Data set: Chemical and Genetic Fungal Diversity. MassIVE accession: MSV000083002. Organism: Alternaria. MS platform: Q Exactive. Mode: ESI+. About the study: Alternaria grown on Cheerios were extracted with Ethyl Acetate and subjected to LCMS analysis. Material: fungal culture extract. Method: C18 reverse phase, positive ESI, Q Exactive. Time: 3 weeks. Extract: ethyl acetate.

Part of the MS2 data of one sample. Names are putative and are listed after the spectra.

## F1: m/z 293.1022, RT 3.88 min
[mz 69.0336 intensity 3, mz 197.0599 intensity 3 "C13H9O2+ (C2H8O4 lost)", mz 198.0676 intensity 3, mz 201.0912 intensity 7 "C13H13O2+ (C2H4O4 lost)", mz 203.1067 intensity 2 "C13H15O2+ (C2H2O4 lost)", mz 211.0754 intensity 4 "C14H11O2+ (CH6O4 lost)", mz 213.0911 intensity 6 "C14H13O2+ (CH4O4 lost)", mz 225.0546 intensity 2 "C14H9O3+ (CH8O3 lost)", mz 229.0860 intensity 20 "C14H13O3+ (CH2O2 + H2O lost)", mz 231.1017 intensity 5 "C14H15O3+ (CH2O3 lost)", mz 239.0703 intensity 12 "C15H11O3+ (3 H2O lost)", mz 247.0966 intensity 2 "C14H15O4+ (CH2O2 lost)", mz 257.0809 intensity 100 "C15H13O4+ (2 H2O lost)", mz 258.0844 intensity 9, mz 275.0915 intensity 22 "C15H15O5+ (H2O lost)", mz 293.1021 intensity 3 "C15H17O6+ (precursor)"]
## F2: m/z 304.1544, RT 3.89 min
[mz 79.0542 intensity 3, mz 95.0492 intensity 6 "C6H7O+", mz 107.0856 intensity 7 "C8H11+", mz 110.0237 intensity 3, mz 113.0597 intensity 9 "C6H9O2+", mz 133.1013 intensity 7 "C10H13+", mz 138.0187 intensity 100 "C6H4NO3+", mz 139.0222 intensity 3, mz 147.1171 intensity 2, mz 165.0545 intensity 2, mz 191.0704 intensity 3, mz 192.0649 intensity 3, mz 230.1539 intensity 5 "C15H20NO+ (C2H2O3 lost)", mz 233.1175 intensity 3, mz 244.0968 intensity 3, mz 258.1490 intensity 5 "C16H20NO2+ (CH2O2 lost)", mz 262.1521 intensity 5, mz 268.1334 intensity 2, mz 285.1482 intensity 2, mz 286.1439 intensity 60 "C17H20NO3+ (H2O lost)", mz 287.1481 intensity 6, mz 304.1537 intensity 15 "C17H22NO4+ (precursor)"]
## F3: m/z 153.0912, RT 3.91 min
[mz 55.0182 intensity 14 "C3H3O+ (C6H10O lost)", mz 67.0544 intensity 1, mz 69.0336 intensity 3 "C4H5O+ (C5H8O lost)", mz 69.0700 intensity 2 "C5H9+ (C4H4O2 lost)", mz 79.0543 intensity 5 "C6H7+ (C3H6O2 lost)", mz 81.0699 intensity 2 "C6H9+ (C3H4O2 lost)", mz 83.0491 intensity 2 "C5H7O+ (C4H6O lost)", mz 84.0808 intensity 1, mz 91.0542 intensity 4 "C7H7+ (C2H6O2 lost)", mz 93.0699 intensity 15 "C7H9+ (C2H4O2 lost)", mz 95.0491 intensity 1, mz 97.0285 intensity 20 "C5H5O2+ (C4H8 lost)", mz 97.0648 intensity 2 "C6H9O+ (C3H4O lost)", mz 105.0700 intensity 2, mz 107.0856 intensity 15 "C8H11+ (CH2O2 lost)", mz 109.0648 intensity 3 "C7H9O+ (C2H4O lost)", mz 111.0442 intensity 3 "C6H7O2+ (C3H6 lost)", mz 111.0805 intensity 45 "C7H11O+ (C2H2O lost)", mz 112.0394 intensity 4, mz 112.0837 intensity 2, mz 115.0390 intensity 11, mz 117.0697 intensity 1, mz 125.0961 intensity 27 "C8H13O+ (CO lost)", mz 126.0911 intensity 1, mz 126.0995 intensity 1, mz 135.0805 intensity 42 "C9H11O+ (H2O lost)", mz 136.0839 intensity 3, mz 153.0910 intensity 100 "C9H13O2+ (precursor)"]
## F4: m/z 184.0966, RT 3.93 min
[mz 72.0809 intensity 3 "C4H10N+", mz 81.0700 intensity 1, mz 83.0492 intensity 2, mz 93.0699 intensity 1, mz 97.0284 intensity 1, mz 97.0649 intensity 4 "C6H9O+ (C3H5NO2 lost)", mz 100.0394 intensity 1, mz 107.0491 intensity 1, mz 111.0805 intensity 3 "C7H11O+ (C2H3NO2 lost)", mz 114.0914 intensity 1, mz 115.0390 intensity 1, mz 121.0649 intensity 4 "C8H9O+ (CH5NO2 lost)", mz 121.1013 intensity 1, mz 124.0758 intensity 3 "C7H10NO+ (C2H4O2 lost)", mz 125.0236 intensity 2 "C6H5O3+ (C3H9N lost)", mz 125.0598 intensity 32 "C7H9O2+ (C2H5NO lost)", mz 126.0632 intensity 1, mz 138.0913 intensity 1, mz 139.0754 intensity 43 "C8H11O2+ (CH3NO lost)", mz 140.0789 intensity 2, mz 142.0500 intensity 7 "C6H8NO3+ (C3H6 lost)", mz 142.0864 intensity 3 "C7H12NO2+ (C2H2O lost)", mz 149.0598 intensity 1, mz 157.0860 intensity 5 "C8H13O3+ (HCN lost)", mz 166.0863 intensity 11 "C9H12NO2+ (H2O lost)", mz 167.0703 intensity 24 "C9H11O3+ (NH3 lost)", mz 168.0739 intensity 1, mz 184.0969 intensity 100 "C9H14NO3+ (precursor)"]
## F5: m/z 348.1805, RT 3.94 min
[mz 79.0543 intensity 3 "C6H7+", mz 81.0700 intensity 2, mz 95.0491 intensity 3 "C6H7O+", mz 105.0700 intensity 3 "C8H9+", mz 107.0855 intensity 9 "C8H11+", mz 112.0393 intensity 6 "C5H6NO2+", mz 114.0550 intensity 2, mz 133.1013 intensity 9 "C10H13+", mz 140.0343 intensity 6 "C6H6NO3+", mz 147.1170 intensity 3 "C11H15+", mz 154.0499 intensity 10 "C7H8NO3+", mz 164.0341 intensity 3 "C8H6NO3+", mz 182.0448 intensity 62 "C8H8NO4+", mz 183.0485 intensity 3, mz 210.0765 intensity 2, mz 210.1124 intensity 2, mz 223.0839 intensity 2, mz 224.0914 intensity 2, mz 236.0917 intensity 4 "C12H14NO4+", mz 266.1024 intensity 5 "C13H16NO5+ (C6H10 lost)", mz 302.1756 intensity 4 "C18H24NO3+ (CH2O2 lost)", mz 312.1596 intensity 3 "C19H22NO3+ (2 H2O lost)", mz 317.1384 intensity 2, mz 329.2104 intensity 2, mz 330.1701 intensity 47 "C19H24NO4+ (H2O lost)", mz 331.1734 intensity 5, mz 335.1489 intensity 9, mz 348.1805 intensity 100 "C19H26NO5+ (precursor)"]
## F6: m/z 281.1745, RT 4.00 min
[mz 55.0182 intensity 4, mz 68.9972 intensity 4, mz 73.0285 intensity 48 "C3H5O2+", mz 81.0699 intensity 3, mz 97.0285 intensity 14 "C5H5O2+", mz 99.0441 intensity 3, mz 105.0700 intensity 6 "C8H9+", mz 115.0391 intensity 100 "C5H7O3+", mz 116.0424 intensity 3, mz 147.1169 intensity 32 "C11H15+", mz 148.1203 intensity 2, mz 149.1326 intensity 16 "C11H17+", mz 165.1275 intensity 5 "C11H17O+", mz 175.1119 intensity 14 "C12H15O+", mz 245.1538 intensity 6 "C16H21O2+ (2 H2O lost)", mz 258.0919 intensity 2, mz 263.1647 intensity 4, mz 281.1744 intensity 4 "C16H25O4+ (precursor)"]
## F7: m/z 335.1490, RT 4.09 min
[mz 81.0700 intensity 6 "C6H9+", mz 95.0492 intensity 6 "C6H7O+", mz 129.0547 intensity 7 "C6H9O3+", mz 133.1012 intensity 3 "C10H13+", mz 137.0236 intensity 2 "C7H5O3+", mz 153.0181 intensity 2 "C7H5O4+", mz 163.0392 intensity 2 "C9H7O3+", mz 171.0289 intensity 2 "C7H7O5+", mz 179.0340 intensity 3 "C9H7O4+", mz 189.0547 intensity 4 "C11H9O3+", mz 191.0704 intensity 3 "C11H11O3+", mz 197.0446 intensity 3 "C9H9O5+", mz 201.0912 intensity 3 "C13H13O2+", mz 205.0496 intensity 7 "C11H9O4+", mz 223.0599 intensity 2 "C11H11O5+", mz 244.0730 intensity 2, mz 262.0837 intensity 3, mz 270.0423 intensity 4, mz 281.1177 intensity 2 "C18H17O3+ (3 H2O lost)", mz 288.0529 intensity 4, mz 289.0554 intensity 1, mz 293.0584 intensity 5, mz 294.0609 intensity 2, mz 299.1278 intensity 13 "C18H19O4+ (2 H2O lost)", mz 300.1321 intensity 1, mz 317.1382 intensity 35 "C18H21O5+ (H2O lost)", mz 318.1411 intensity 3, mz 335.1487 intensity 100 "C18H23O6+ (precursor)"]
## F8: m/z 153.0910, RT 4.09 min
[mz 55.0182 intensity 13 "C3H3O+ (C6H10O lost)", mz 67.0543 intensity 1, mz 69.0336 intensity 2 "C4H5O+ (C5H8O lost)", mz 69.0700 intensity 2 "C5H9+ (C4H4O2 lost)", mz 79.0543 intensity 5 "C6H7+ (C3H6O2 lost)", mz 81.0699 intensity 3 "C6H9+ (C3H4O2 lost)", mz 83.0492 intensity 3 "C5H7O+ (C4H6O lost)", mz 91.0542 intensity 3 "C7H7+ (C2H6O2 lost)", mz 93.0699 intensity 14 "C7H9+ (C2H4O2 lost)", mz 97.0285 intensity 16 "C5H5O2+ (C4H8 lost)", mz 97.0648 intensity 2 "C6H9O+ (C3H4O lost)", mz 105.0700 intensity 2 "C8H9+ (CH4O2 lost)", mz 107.0856 intensity 16 "C8H11+ (CH2O2 lost)", mz 109.0648 intensity 3 "C7H9O+ (C2H4O lost)", mz 110.0601 intensity 5, mz 111.0442 intensity 4 "C6H7O2+ (C3H6 lost)", mz 111.0805 intensity 41 "C7H11O+ (C2H2O lost)", mz 112.0394 intensity 5, mz 112.0838 intensity 2, mz 115.0390 intensity 15, mz 117.0699 intensity 1, mz 125.0597 intensity 2 "C7H9O2+ (C2H4 lost)", mz 125.0961 intensity 27 "C8H13O+ (CO lost)", mz 126.0912 intensity 2, mz 126.0997 intensity 1, mz 135.0805 intensity 40 "C9H11O+ (H2O lost)", mz 136.0840 intensity 3, mz 153.0910 intensity 100 "C9H13O2+ (precursor)"]
## F9: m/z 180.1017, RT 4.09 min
[mz 55.0182 intensity 13 "C3H3O+", mz 57.0702 intensity 11 "C4H9+", mz 67.0180 intensity 9 "C4H3O+", mz 81.0700 intensity 11 "C6H9+ (C4H5NO2 lost)", mz 83.0128 intensity 11 "C4H3O2+ (C6H11N lost)", mz 86.0964 intensity 10, mz 93.0700 intensity 13 "C7H9+ (C3H5NO2 lost)", mz 96.0444 intensity 24 "C5H6NO+ (C5H8O lost)", mz 97.0285 intensity 26 "C5H5O2+ (C5H9N lost)", mz 97.0649 intensity 10 "C6H9O+ (C4H5NO lost)", mz 107.0856 intensity 11 "C8H11+ (C2H3NO2 lost)", mz 111.0805 intensity 14 "C7H11O+ (C3H3NO lost)", mz 115.0390 intensity 17, mz 120.0445 intensity 22 "C7H6NO+ (C3H8O lost)", mz 121.0648 intensity 13 "C8H9O+ (C2H5NO lost)", mz 124.0394 intensity 60 "C6H6NO2+ (C4H8 lost)", mz 125.0234 intensity 16, mz 135.0806 intensity 21 "C9H11O+ (CH3NO lost)", mz 138.0552 intensity 15 "C7H8NO2+ (C3H6 lost)", mz 138.0914 intensity 62 "C8H12NO+ (C2H2O lost)", mz 139.0389 intensity 10, mz 139.0755 intensity 20 "C8H11O2+ (C2H3N lost)", mz 152.1071 intensity 25 "C9H14NO+ (CO lost)", mz 153.0911 intensity 20 "C9H13O2+ (HCN lost)", mz 157.0574 intensity 10, mz 162.0912 intensity 20 "C10H12NO+ (H2O lost)", mz 163.0753 intensity 35 "C10H11O2+ (NH3 lost)", mz 180.1020 intensity 100 "C10H14NO2+ (precursor)"]
## F10: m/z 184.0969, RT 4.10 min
[mz 72.0808 intensity 2 "C4H10N+", mz 81.0699 intensity 1, mz 83.0492 intensity 1, mz 93.0700 intensity 1, mz 97.0285 intensity 1, mz 97.0649 intensity 4 "C6H9O+ (C3H5NO2 lost)", mz 107.0491 intensity 1, mz 111.0805 intensity 2 "C7H11O+ (C2H3NO2 lost)", mz 114.0914 intensity 1, mz 121.0649 intensity 3 "C8H9O+ (CH5NO2 lost)", mz 121.1012 intensity 1, mz 124.0759 intensity 2 "C7H10NO+ (C2H4O2 lost)", mz 125.0236 intensity 1, mz 125.0598 intensity 29 "C7H9O2+ (C2H5NO lost)", mz 126.0632 intensity 1, mz 138.0914 intensity 1, mz 139.0755 intensity 39 "C8H11O2+ (CH3NO lost)", mz 140.0789 intensity 2, mz 142.0500 intensity 3 "C6H8NO3+ (C3H6 lost)", mz 142.0863 intensity 3 "C7H12NO2+ (C2H2O lost)", mz 149.0597 intensity 1, mz 157.0860 intensity 5 "C8H13O3+ (HCN lost)", mz 166.0863 intensity 10 "C9H12NO2+ (H2O lost)", mz 167.0704 intensity 22 "C9H11O3+ (NH3 lost)", mz 168.0740 intensity 1, mz 184.0970 intensity 100 "C9H14NO3+ (precursor)"]
## F11: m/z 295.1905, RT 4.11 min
[mz 73.0649 intensity 3, mz 81.0700 intensity 2, mz 83.0492 intensity 2, mz 85.0649 intensity 8 "C5H9O+", mz 97.0285 intensity 3, mz 105.0700 intensity 10 "C8H9+", mz 107.0856 intensity 2, mz 111.0442 intensity 13 "C6H7O2+", mz 129.0547 intensity 100 "C6H9O3+", mz 130.0581 intensity 3, mz 147.1170 intensity 41 "C11H15+", mz 148.1204 intensity 3, mz 165.1276 intensity 8 "C11H17O+", mz 193.1225 intensity 3, mz 277.1803 intensity 2, mz 295.1905 intensity 13 "C17H27O4+ (precursor)"]
## F12: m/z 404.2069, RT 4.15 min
[mz 58.0654 intensity 3 "C3H8N+", mz 81.0700 intensity 2 "C6H9+", mz 86.0965 intensity 3 "C5H12N+", mz 105.0700 intensity 1 "C8H9+", mz 107.0856 intensity 2 "C8H11+", mz 133.1013 intensity 5 "C10H13+", mz 143.0815 intensity 2, mz 152.0707 intensity 14 "C8H10NO2+", mz 170.0813 intensity 11 "C8H12NO3+", mz 180.0656 intensity 3 "C9H10NO3+", mz 196.0606 intensity 2 "C9H10NO4+", mz 198.0763 intensity 6 "C9H12NO4+", mz 199.1119 intensity 2 "C14H15O+", mz 214.0711 intensity 3 "C9H12NO5+", mz 217.1223 intensity 4 "C14H17O2+", mz 233.1174 intensity 3 "C14H17O3+", mz 238.0711 intensity 2 "C11H12NO5+", mz 254.1025 intensity 3 "C12H16NO5+", mz 279.1102 intensity 4 "C14H17NO5+•", mz 287.1278 intensity 2 "C17H19O4+", mz 292.1190 intensity 1 "C15H18NO5+", mz 305.1387 intensity 9 "C17H21O5+ (C5H9NO lost)", mz 306.1394 intensity 1, mz 322.1285 intensity 3 "C16H20NO6+ (C6H10 lost)", mz 344.1494 intensity 3 "C19H22NO5+ (C3H8O lost)", mz 386.1964 intensity 12 "C22H28NO5+ (H2O lost)", mz 387.2014 intensity 2, mz 404.2069 intensity 100 "C22H30NO6+ (precursor)"]
## F13: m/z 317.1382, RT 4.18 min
[mz 67.0544 intensity 7 "C5H7+", mz 79.0543 intensity 5 "C6H7+", mz 81.0700 intensity 8 "C6H9+", mz 95.0492 intensity 37 "C6H7O+", mz 105.0700 intensity 4 "C8H9+", mz 107.0856 intensity 6 "C8H11+", mz 125.0234 intensity 4 "C6H5O3+", mz 145.1013 intensity 4 "C11H13+", mz 149.0962 intensity 5 "C10H13O+", mz 153.0183 intensity 25 "C7H5O4+", mz 161.0962 intensity 6 "C11H13O+", mz 169.0133 intensity 17 "C7H5O5+", mz 171.0289 intensity 11 "C7H7O5+", mz 173.0963 intensity 4 "C12H13O+", mz 181.0497 intensity 5 "C9H9O4+", mz 189.0548 intensity 24 "C11H9O3+", mz 201.0912 intensity 11 "C13H13O2+", mz 205.0497 intensity 24 "C11H9O4+", mz 205.0853 intensity 5 "C12H13O3+", mz 207.0653 intensity 9 "C11H11O4+", mz 223.0600 intensity 11 "C11H11O5+ (C7H10 lost)", mz 254.0701 intensity 5, mz 271.1331 intensity 5 "C17H19O3+ (CH2O2 lost)", mz 272.0807 intensity 31, mz 281.1175 intensity 4 "C18H17O3+ (2 H2O lost)", mz 290.0913 intensity 8, mz 299.1280 intensity 23 "C18H19O4+ (H2O lost)", mz 317.1381 intensity 100 "C18H21O5+ (precursor)"]
## F14: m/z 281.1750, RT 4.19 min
[mz 55.0182 intensity 3, mz 68.9972 intensity 3, mz 73.0285 intensity 44 "C3H5O2+", mz 81.0700 intensity 2, mz 97.0285 intensity 11 "C5H5O2+", mz 105.0700 intensity 4 "C8H9+", mz 115.0390 intensity 100 "C5H7O3+", mz 116.0424 intensity 3, mz 147.1169 intensity 24 "C11H15+", mz 149.1326 intensity 12 "C11H17+", mz 165.1275 intensity 5 "C11H17O+", mz 175.1118 intensity 9 "C12H15O+", mz 236.1282 intensity 6, mz 245.1538 intensity 4, mz 258.0918 intensity 6, mz 263.1643 intensity 3, mz 281.1747 intensity 6 "C16H25O4+ (precursor)"]
## F15: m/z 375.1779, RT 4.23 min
[mz 95.0493 intensity 4, mz 111.0442 intensity 33 "C6H7O2+", mz 145.1012 intensity 2, mz 147.1172 intensity 2, mz 150.0187 intensity 7, mz 162.0551 intensity 2, mz 204.0657 intensity 2, mz 270.0762 intensity 3, mz 275.1646 intensity 3, mz 293.1751 intensity 10 "C17H25O4+ (C2H3NaO2 lost)", mz 315.1568 intensity 100 "C17H24NaO4+ (C2H4O2 lost)", mz 316.1562 intensity 30, mz 357.1309 intensity 4, mz 375.1791 intensity 58 "C19H28NaO6+ (precursor)"]
## F16: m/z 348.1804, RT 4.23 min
[mz 72.0445 intensity 27 "C3H6NO+", mz 81.0699 intensity 7 "C6H9+", mz 95.0492 intensity 6 "C6H7O+", mz 107.0856 intensity 5 "C8H11+", mz 109.1013 intensity 9 "C8H13+", mz 114.0551 intensity 17 "C5H8NO2+", mz 119.0857 intensity 5 "C9H11+", mz 133.1013 intensity 8 "C10H13+", mz 140.0343 intensity 8 "C6H6NO3+", mz 142.0499 intensity 19 "C6H8NO3+", mz 147.1170 intensity 8 "C11H15+", mz 154.0499 intensity 9 "C7H8NO3+", mz 158.0449 intensity 14 "C6H8NO4+", mz 182.0449 intensity 49 "C8H8NO4+", mz 189.1277 intensity 5 "C13H17O+", mz 198.0761 intensity 6 "C9H12NO4+", mz 217.1225 intensity 10 "C14H17O2+", mz 224.0917 intensity 8 "C11H14NO4+", mz 233.1173 intensity 14 "C14H17O3+", mz 235.1328 intensity 7 "C14H19O3+", mz 288.1234 intensity 19 "C16H18NO4+ (C3H8O lost)", mz 289.1460 intensity 7, mz 303.0652 intensity 7, mz 312.1598 intensity 5 "C19H22NO3+ (2 H2O lost)", mz 330.1702 intensity 68 "C19H24NO4+ (H2O lost)", mz 331.1729 intensity 7, mz 335.1489 intensity 12, mz 348.1807 intensity 100 "C19H26NO5+ (precursor)"]
## F17: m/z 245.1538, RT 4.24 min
[mz 97.0285 intensity 10 "C5H5O2+", mz 99.0442 intensity 43 "C5H7O2+", mz 105.0700 intensity 4 "C8H9+", mz 125.0598 intensity 3, mz 133.1014 intensity 7 "C10H13+", mz 147.1169 intensity 8 "C11H15+ (C5H6O2 lost)", mz 149.0962 intensity 3, mz 149.1325 intensity 4 "C11H17+ (C5H4O2 lost)", mz 151.0754 intensity 4, mz 161.0962 intensity 18 "C11H13O+ (C5H8O lost)", mz 163.0754 intensity 6 "C10H11O2+ (C6H10 lost)", mz 175.0755 intensity 13 "C11H11O2+ (C5H10 lost)", mz 175.1116 intensity 3, mz 189.0915 intensity 2, mz 203.1068 intensity 100 "C13H15O2+ (C3H6 lost)", mz 204.1102 intensity 8, mz 217.1226 intensity 8 "C14H17O2+ (C2H4 lost)", mz 227.1432 intensity 4, mz 245.1537 intensity 88 "C16H21O2+ (precursor)"]
## F18: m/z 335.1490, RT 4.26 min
[mz 62.0603 intensity 5, mz 95.0492 intensity 12 "C6H7O+", mz 111.0442 intensity 4 "C6H7O2+", mz 119.0855 intensity 4 "C9H11+", mz 125.0234 intensity 4 "C6H5O3+", mz 133.1013 intensity 3 "C10H13+", mz 137.0234 intensity 6 "C7H5O3+", mz 153.0183 intensity 4 "C7H5O4+", mz 161.0961 intensity 8 "C11H13O+", mz 171.0287 intensity 3 "C7H7O5+", mz 179.0340 intensity 3 "C9H7O4+", mz 189.0548 intensity 5 "C11H9O3+", mz 193.0496 intensity 5 "C10H9O4+", mz 201.0912 intensity 5 "C13H13O2+", mz 205.0497 intensity 8 "C11H9O4+", mz 223.0603 intensity 3 "C11H11O5+", mz 231.0653 intensity 12 "C13H11O4+", mz 270.0423 intensity 6, mz 273.1490 intensity 4 "C17H21O3+ (CH2O3 lost)", mz 281.1174 intensity 3 "C18H17O3+ (3 H2O lost)", mz 288.0531 intensity 6, mz 293.0585 intensity 9, mz 294.0614 intensity 3, mz 299.1278 intensity 41 "C18H19O4+ (2 H2O lost)", mz 300.1313 intensity 5, mz 317.1383 intensity 40 "C18H21O5+ (H2O lost)", mz 318.1417 intensity 4, mz 335.1489 intensity 100 "C18H23O6+ (precursor)"]
## F19: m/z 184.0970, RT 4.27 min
[mz 72.0808 intensity 2 "C4H10N+", mz 81.0700 intensity 1, mz 83.0492 intensity 1, mz 93.0699 intensity 1, mz 97.0283 intensity 1, mz 97.0648 intensity 3 "C6H9O+ (C3H5NO2 lost)", mz 100.0394 intensity 1, mz 107.0490 intensity 1, mz 111.0804 intensity 2 "C7H11O+ (C2H3NO2 lost)", mz 114.0914 intensity 1, mz 121.0649 intensity 3 "C8H9O+ (CH5NO2 lost)", mz 124.0757 intensity 3 "C7H10NO+ (C2H4O2 lost)", mz 125.0237 intensity 1, mz 125.0598 intensity 27 "C7H9O2+ (C2H5NO lost)", mz 126.0632 intensity 1, mz 138.0914 intensity 1, mz 139.0754 intensity 38 "C8H11O2+ (CH3NO lost)", mz 140.0788 intensity 2, mz 142.0499 intensity 3 "C6H8NO3+ (C3H6 lost)", mz 142.0864 intensity 4 "C7H12NO2+ (C2H2O lost)", mz 149.0597 intensity 1, mz 157.0860 intensity 5 "C8H13O3+ (HCN lost)", mz 166.0863 intensity 10 "C9H12NO2+ (H2O lost)", mz 167.0703 intensity 23 "C9H11O3+ (NH3 lost)", mz 168.0736 intensity 1, mz 184.0969 intensity 100 "C9H14NO3+ (precursor)"]
## F20: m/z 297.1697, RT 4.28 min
[mz 55.0546 intensity 15 "C4H7+", mz 81.0699 intensity 10 "C6H9+", mz 95.0856 intensity 18 "C7H11+", mz 97.1012 intensity 33 "C7H13+", mz 107.0856 intensity 14 "C8H11+", mz 119.0856 intensity 14 "C9H11+", mz 129.0547 intensity 40 "C6H9O3+", mz 130.0581 intensity 17, mz 133.1013 intensity 11 "C10H13+", mz 145.1012 intensity 15 "C11H13+", mz 147.1169 intensity 18 "C11H15+", mz 148.1203 intensity 13, mz 155.0703 intensity 52 "C8H11O3+", mz 159.1169 intensity 12 "C12H15+", mz 165.0911 intensity 12 "C10H13O2+", mz 173.0963 intensity 71, mz 173.1325 intensity 35 "C13H17+", mz 185.0925 intensity 11, mz 187.1483 intensity 27 "C14H19+", mz 197.1326 intensity 13 "C15H17+", mz 201.1276 intensity 11 "C14H17O+ (C2H8O4 lost)", mz 205.1588 intensity 18 "C14H21O+ (C2H4O4 lost)", mz 215.1432 intensity 47 "C15H19O+ (CH6O4 lost)", mz 233.1537 intensity 100 "C15H21O2+ (CH2O2 + H2O lost)", mz 243.1381 intensity 66 "C16H19O2+ (3 H2O lost)", mz 251.1643 intensity 99 "C15H23O3+ (CH2O2 lost)", mz 261.1487 intensity 61 "C16H21O3+ (2 H2O lost)", mz 297.1672 intensity 10 "C16H25O5+ (precursor)"]
## F21: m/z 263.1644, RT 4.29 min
[mz 55.0182 intensity 2 "C3H3O+", mz 73.0285 intensity 2 "C3H5O2+", mz 79.0543 intensity 2 "C6H7+", mz 81.0700 intensity 12 "C6H9+", mz 95.0492 intensity 3 "C6H7O+", mz 97.0285 intensity 3 "C5H5O2+", mz 99.0441 intensity 8 "C5H7O2+", mz 105.0700 intensity 4 "C8H9+", mz 107.0856 intensity 2 "C8H11+", mz 109.0649 intensity 2 "C7H9O+", mz 115.0390 intensity 2 "C5H7O3+", mz 125.0598 intensity 5 "C7H9O2+", mz 133.1013 intensity 6 "C10H13+", mz 147.1169 intensity 9 "C11H15+", mz 151.0754 intensity 10 "C9H11O2+", mz 157.1013 intensity 2 "C12H13+", mz 163.0755 intensity 4 "C10H11O2+", mz 164.0833 intensity 3 "C10H12O2+•", mz 165.0912 intensity 2 "C10H13O2+ (C6H10O lost)", mz 175.1120 intensity 4 "C12H15O+ (C4H8O2 lost)", mz 177.0912 intensity 2 "C11H13O2+ (C5H10O lost)", mz 181.0860 intensity 8 "C10H13O3+ (C6H10 lost)", mz 189.0912 intensity 2 "C12H13O2+ (C4H10O lost)", mz 195.1015 intensity 2 "C11H15O3+ (C5H8 lost)", mz 203.1068 intensity 9 "C13H15O2+ (C3H8O lost)", mz 208.1094 intensity 3 "C12H16O3+•", mz 245.1538 intensity 13 "C16H21O2+ (H2O lost)", mz 263.1643 intensity 100 "C16H23O3+ (precursor)"]
## F22: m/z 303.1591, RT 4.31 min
[mz 67.0544 intensity 17 "C5H7+", mz 79.0543 intensity 8 "C6H7+", mz 81.0699 intensity 4, mz 95.0492 intensity 100 "C6H7O+", mz 96.0525 intensity 4, mz 107.0856 intensity 11 "C8H11+", mz 113.0598 intensity 3, mz 135.0804 intensity 2, mz 139.0391 intensity 4 "C7H7O3+", mz 147.0806 intensity 3, mz 149.1325 intensity 4, mz 155.0339 intensity 13 "C7H7O4+", mz 163.0754 intensity 3, mz 163.1118 intensity 2, mz 165.0547 intensity 13 "C9H9O3+", mz 173.0961 intensity 4, mz 175.0753 intensity 5 "C11H11O2+", mz 179.0339 intensity 4, mz 191.0703 intensity 61 "C11H11O3+", mz 191.1065 intensity 11 "C12H15O2+", mz 192.0738 intensity 5, mz 205.0860 intensity 2, mz 219.1019 intensity 3, mz 235.0964 intensity 14 "C13H15O4+ (C5H8 lost)", mz 263.1643 intensity 9, mz 271.1330 intensity 3, mz 285.1487 intensity 4 "C18H21O3+ (H2O lost)", mz 303.1590 intensity 31 "C18H23O4+ (precursor)"]

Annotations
F1 (293.1022): Neutral formula C15H16O6 ([M+H]+); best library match Altenuene, SMILES OC1C=C2c3cc(OC)cc(O)c3C(=O)OC2(C)CC1O. Belongs to Benzopyrans.
F2 (304.1544): Ion C17H22NO4+, likely [M+H]+ of C17H21NO4; structure open.
Candidates for C17H21NO4 [M+H]+, with the chance of each: Solanapyrone F, CC1C=CC2CC(O)CCC2C1c1cc(N)c(C=O)c(=O)o1 (0.11); none of these (0.89)
F3 (153.0912): Ion formula C9H13O2+; adduct and structure open.
F4 (184.0966): Ion C9H14NO3+, likely [M+H]+ of C9H13NO3; structure open.
Candidates for C9H13NO3 [M+H]+, with the chance of each: 3-Aipta, CC(=O)C1=C(O)C(C(C)C)NC1=O (0.15); none of these (0.85)
F5 (348.1805): Ion formula C19H26NO5+; adduct and structure open.
F6 (281.1745): Ion C16H25O4+, likely [M+H]+ of C16H24O4; structure open.
F7 (335.1490): Ion formula C18H23O6+; adduct and structure open.
F8 (153.0910): Ion formula C9H13O2+; adduct and structure open.
F9 (180.1017): Tentative composition C10H14NO2+.
F10 (184.0969): Ion formula C9H14NO3+; adduct and structure open.
F11 (295.1905): Ion C17H27O4+, likely [M+H]+ of C17H26O4; structure open.
F12 (404.2069): Ion C22H30NO6+, likely [M+H]+ of C22H29NO6; structure open.
F13 (317.1382): Ion formula C18H21O5+; adduct and structure open. May be an in-source fragment.
F14 (281.1750): Ion formula C16H25O4+; adduct and structure open.
F15 (375.1779): Ion C19H28NaO6+, likely [M+Na]+ of C19H28O6; structure open.
Candidates for C19H28O6 [M+Na]+, with the chance of each: CC(=O)OCC12OC3C=C(C)C(O)CC3(C)C1(C)CCC2OC(C)=O (0.08); C=CC(C)C(=O)C=C(CCC(=C)COC(C)=O)C(C)(O)COC(C)=O (0.03); none of these (0.89)
F16 (348.1804): Ion C19H26NO5+, likely [M+H]+ of C19H25NO5; structure open.
F17 (245.1538): Ion formula C16H21O2+; adduct and structure open.
F18 (335.1490): Ion formula C18H23O6+; adduct and structure open.
F19 (184.0970): Ion C9H14NO3+, likely [M+H]+ of C9H13NO3; structure open.
Candidates for C9H13NO3 [M+H]+, with the chance of each: 3-Aipta, CC(=O)C1=C(O)C(C(C)C)NC1=O (0.15); none of these (0.85)
F20 (297.1697): Ion formula C16H25O5+; adduct and structure open.
F21 (263.1644): Ion formula C16H23O3+; adduct and structure open.
Candidates for C16H24O4 [M+H-H2O]+, with the chance of each: CC1CCCC=CC2CC(O)CC2C(O)C=CC(=O)O1 (0.28); none of these (0.72)
F22 (303.1591): Ion formula C18H23O4+; adduct and structure open.
